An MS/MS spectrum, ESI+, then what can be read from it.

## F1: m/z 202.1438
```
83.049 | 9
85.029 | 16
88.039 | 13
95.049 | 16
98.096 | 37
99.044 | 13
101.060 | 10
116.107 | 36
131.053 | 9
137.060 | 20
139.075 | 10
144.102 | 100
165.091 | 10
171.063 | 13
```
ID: Ion C10H20NO3+, likely [M+H]+ of C10H19NO3; structure open. Class: Carboxylic acids and derivatives. RT 33 s.
Chance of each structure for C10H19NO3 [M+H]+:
- CC(=O)CC(C)NC(C(=O)O)C(C)C, p=14%
- other, p=86%
Assigned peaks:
- 144.102 C7H14NO2+ (loss of C3H6O)
- 139.075 C8H11O2+ (loss of C2H9NO)
- 116.107 C6H14NO+ (loss of C4H6O2)
- 101.060 C5H9O2+ (loss of C5H11NO)
- 99.044 C5H7O2+ (loss of C5H13NO)
- 98.096 C6H12N+ (loss of C4H8O3)
- 95.049 C6H7O+ (loss of C4H13NO2)
- 88.039 C3H6NO2+ (loss of C7H14O)
- 85.029 C4H5O2+ (loss of C6H15NO)
- 83.049 C5H7O+ (loss of C5H13NO2)

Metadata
Acquired on: Q Exactive
Run type: medium control
Method: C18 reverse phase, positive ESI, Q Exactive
Extract: ethanol-water (9:1)
